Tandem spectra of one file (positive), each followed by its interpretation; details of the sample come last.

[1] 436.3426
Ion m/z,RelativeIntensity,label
149.023,1000,C8H5O3+
167.036,125,
255.006,61,
286.916,65,
Interpretation: The ion is C26H46NO4+. Class: Benzene and substituted derivatives. (p = 0.94). Retention time: 67 s.
Possible structures for C26H42O4 [M+NH4]+ (probability): 0.26 Dinonyl phthalate, CCCCCCCCCOC(=O)c1ccccc1C(=O)OCCCCCCCCC; 0.07 2-octadecoxycarbonylbenzoic acid, CCCCCCCCCCCCCCCCCCOC(=O)c1ccccc1C(=O)O; 0.05 2-(16-methylheptadecan-7-yloxycarbonyl)benzoic acid, CCCCCCC(CCCCCCCCC(C)C)OC(=O)c1ccccc1C(=O)O; 0.04 Octyl decyl phthalate, CCCCCCCCCCOC(=O)c1ccccc1C(=O)OCCCCCCCC; 0.04 2-(11-methylheptadecoxycarbonyl)benzoic acid, CCCCCCC(C)CCCCCCCCCCOC(=O)c1ccccc1C(=O)O; 0.54 other

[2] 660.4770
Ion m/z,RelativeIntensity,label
81.071,37,
83.087,111,
85.077,47,
85.102,729,C6H13+
87.045,168,
89.060,1000,C4H9O2+
90.064,41,
97.103,42,
98.986,63,
99.118,61,
101.061,48,
117.092,109,
125.000,424,C2H6O4P+
131.071,32,
133.088,678,
141.165,46,C10H21+
169.026,240,C4H10O5P+
177.113,184,C8H17O4+
177.129,32,
221.141,46,
227.202,46,
229.219,66,
247.208,51,
257.082,34,
273.247,38,
291.236,60,
295.199,34,
309.284,156,
311.300,155,
327.201,35,
371.224,44,
447.356,45,
503.297,196,C22H48O10P+
504.306,52,
643.455,581,C32H68O10P+ (loss of NH3)
644.458,281,
Interpretation: Ion C32H71NO10P+, likely [M+NH4]+ of C32H67O10P; structure open. (p = 0.91). Retention time: 345 s.
Possible structures for C32H67O10P [M+NH4]+ (probability): 0.38 bis[2-[2-(2-decoxyethoxy)ethoxy]ethyl] hydrogen phosphate, CCCCCCCCCCOCCOCCOCCOP(=O)(O)OCCOCCOCCOCCCCCCCCCC; 0.62 other

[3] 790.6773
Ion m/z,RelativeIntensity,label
75.045,286,C3H7O2+
81.070,221,C6H9+
83.086,220,C6H11+
85.102,247,C6H13+
87.045,57,
89.061,143,
95.086,294,C7H11+
97.102,225,C7H13+
101.061,47,
109.101,282,C8H13+
111.118,102,
113.061,65,
117.093,73,
123.117,123,C9H15+
125.002,65,
128.120,50,
129.056,102,
131.070,337,C6H11O3+
133.088,62,
149.081,119,C6H13O4+
187.099,53,
283.263,260,C18H35O2+
341.267,55,
341.305,1000,C21H41O3+
342.308,229,
397.332,106,C24H45O4+
415.341,173,C24H47O5+
416.353,74,C27H46NO2+
471.368,322,
472.370,108,
489.390,57,
607.566,257,
608.570,172,
737.634,109,
755.651,51,
775.534,145,
Interpretation: Ion C45H92NO9+, likely [M+NH4]+ of C45H88O9; structure open. Class: Glycerolipids. (p = 0.92). Retention time: 376 s.

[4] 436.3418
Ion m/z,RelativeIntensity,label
149.023,1000,C8H5O3+
167.036,239,
293.810,68,
294.916,62,
Interpretation: The ion is C26H46NO4+. Class: Benzene and substituted derivatives. (p = 0.95). Retention time: 497 s.
Possible structures for C26H42O4 [M+NH4]+ (probability): 0.29 Dinonyl phthalate, CCCCCCCCCOC(=O)c1ccccc1C(=O)OCCCCCCCCC; 0.07 2-octadecoxycarbonylbenzoic acid, CCCCCCCCCCCCCCCCCCOC(=O)c1ccccc1C(=O)O; 0.06 Octyl decyl phthalate, CCCCCCCCCCOC(=O)c1ccccc1C(=O)OCCCCCCCC; 0.05 bis(2-ethylheptyl) benzene-1,2-dicarboxylate, CCCCCC(CC)COC(=O)c1ccccc1C(=O)OCC(CC)CCCCC; 0.04 2-(11-methylheptadecoxycarbonyl)benzoic acid, CCCCCCC(C)CCCCCCCCCCOC(=O)c1ccccc1C(=O)O; 0.49 other

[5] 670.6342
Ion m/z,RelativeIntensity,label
81.071,43,C6H9+
83.087,82,
86.061,99,C4H8NO+
87.018,40,
87.092,51,
89.061,238,
95.009,43,
95.087,81,
97.103,77,
107.087,39,
109.102,60,
115.077,55,
117.092,66,
125.938,48,
248.203,45,
250.254,427,C17H32N+
251.239,144,
251.262,57,
254.248,67,C16H32NO+
264.272,171,
268.263,743,C17H34NO+
269.269,69,
282.279,445,C18H36NO+
283.265,78,C18H35O2+
286.279,257,
532.298,50,
616.620,63,
634.610,305,
635.630,187,
652.625,1000,C41H82NO4+ (loss of H2O)
653.628,616,
654.639,96,
670.643,96,C41H84NO5+ precursor
Interpretation: Lipid Cer 41:0;O4 (C41H83NO5, [M+H]+); chains and positions are not fixed. (p = 0.91). Retention time: 394 s.

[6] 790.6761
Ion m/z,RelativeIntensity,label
75.045,313,C3H7O2+
81.070,230,C6H9+
83.086,201,C6H11+
85.102,281,C6H13+
87.045,98,C4H7O2+
89.060,145,
95.086,345,C7H11+
97.102,243,C7H13+
109.101,287,C8H13+
111.117,137,C8H15+
113.060,98,C6H9O2+
123.117,149,C9H15+
125.000,66,
129.055,98,C6H9O3+
131.070,395,C6H11O3+
133.086,76,
137.133,63,C10H17+
149.083,88,
187.099,43,
341.305,1000,C21H41O3+
342.309,283,
397.330,67,C24H45O4+
415.341,269,C24H47O5+
416.346,91,
447.347,54,
471.367,284,
472.370,83,
489.386,49,
607.565,221,
608.569,103,
681.613,47,
737.624,76,
738.633,50,
755.639,114,C45H87O8+ (loss of H2O + NH3)
756.638,73,C44H86NO8+ (loss of CH6O)
775.533,181,
Interpretation: Ion C45H92NO9+, likely [M+NH4]+ of C45H88O9; structure open. Class: Glycerolipids. (p = 0.93). Retention time: 352 s.

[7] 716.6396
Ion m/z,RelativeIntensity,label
75.045,73,C3H7O2+
81.070,276,C6H9+
83.086,171,C6H11+
85.102,121,C6H13+
89.060,77,
95.086,348,C7H11+
97.102,248,C7H13+
109.101,314,C8H13+
111.117,130,C8H15+
123.117,150,C9H15+
125.134,32,
131.070,56,C6H11O3+
133.087,34,
137.132,80,C10H17+
151.148,49,C11H19+
249.258,73,C18H33+
309.279,36,
341.305,1000,C21H41O3+
342.308,263,
397.330,54,
415.341,159,C24H47O5+
416.344,58,
447.355,35,
607.565,74,C39H75O4+
608.574,41,
681.602,326,C42H81O6+ (loss of H2O + NH3)
682.605,192,
Interpretation: Best ion formula, uncertain: C42H86NO7+. Retention time: 358 s.

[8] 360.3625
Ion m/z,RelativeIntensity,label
91.055,449,C7H7+
92.059,34,
119.086,51,C9H11+
163.078,15,
268.300,226,C18H38N+ (loss of C7H8)
269.303,65,
279.233,29,
360.362,1000,C25H46N+ precursor
Interpretation: [M]+ of C25H46N: Cetalkonium, CCCCCCCCCCCCCCCC[N+](C)(C)Cc1ccccc1, or an isomer much like it. Class: Benzene and substituted derivatives. (p = 0.94). Retention time: 317 s.
Possible structures for C25H46N [M]+ (probability): 0.47 Cetalkonium, CCCCCCCCCCCCCCCC[N+](C)(C)Cc1ccccc1; 0.53 other

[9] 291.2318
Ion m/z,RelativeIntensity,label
81.071,163,C6H9+
85.065,465,C5H9O+
93.071,66,
95.086,166,C7H11+
97.103,80,
105.070,91,C8H9+
107.086,116,C8H11+
109.102,212,C8H13+
111.082,58,
119.086,118,C9H11+
121.102,151,C9H13+
123.118,106,
131.086,90,C10H11+
133.102,97,C10H13+
135.117,208,C10H15+
145.102,92,C11H13+
147.117,155,C11H15+
149.132,176,C11H17+
159.119,76,
161.135,77,
171.117,123,
173.135,78,
175.151,77,
189.166,60,
199.148,160,
213.167,65,
215.180,116,C16H23+ (loss of C3H8O2)
229.056,95,
229.199,102,
231.211,162,C17H27+ (loss of C2H4O2)
245.230,62,
255.211,550,C19H27+ (loss of 2 H2O)
256.215,124,
273.221,472,C19H29O+ (loss of H2O)
274.224,140,
291.231,1000,C19H31O2+ precursor
Interpretation: Ion C19H31O2+, likely [M+H]+ of C19H30O2; structure open. (p = 0.91). Retention time: 328 s.
Possible structures for C19H30O2 [M+H]+ (probability): 0.08 CC12CC(=O)CC1CCC1C2CCC2(C)C1CCC2(C)O; 0.08 androst-5-en-3beta,17beta-diol, CC12CCC(O)CC1=CCC1C2CCC2(C)C(O)CCC12; 0.84 other

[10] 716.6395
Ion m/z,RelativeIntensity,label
75.045,97,C3H7O2+
81.070,233,C6H9+
83.086,181,C6H11+
85.102,107,C6H13+
95.086,334,C7H11+
97.102,215,C7H13+
109.101,251,C8H13+
111.117,114,C8H15+
123.117,140,C9H15+
131.071,74,C6H11O3+
137.132,78,C10H17+
151.148,46,C11H19+
249.258,52,C18H33+
267.269,39,
341.247,34,
341.267,51,
341.305,1000,C21H41O3+
342.308,264,
415.342,224,C24H47O5+
416.344,64,
607.565,116,C39H75O4+
608.571,55,
681.602,240,C42H81O6+ (loss of H2O + NH3)
682.607,162,
Interpretation: Best ion formula, uncertain: C42H86NO7+. Retention time: 412 s.

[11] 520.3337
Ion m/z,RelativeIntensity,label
87.045,86,C4H7O2+
89.060,1000,C4H9O2+
94.929,55,
111.110,64,
133.086,639,C6H13O3+
177.114,226,C11H15NO+•
205.209,74,
503.315,88,
Interpretation: The ion is C22H50NO12+. (p = 0.98). Retention time: 140 s.

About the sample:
Listed for the study as a whole: Homo sapiens, environmental samples
Mass spectrometer: Orbitrap (Q-Exactive)
Preparation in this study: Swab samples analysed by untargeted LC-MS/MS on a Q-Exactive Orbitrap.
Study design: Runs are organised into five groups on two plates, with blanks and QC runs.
Sample: material: swab
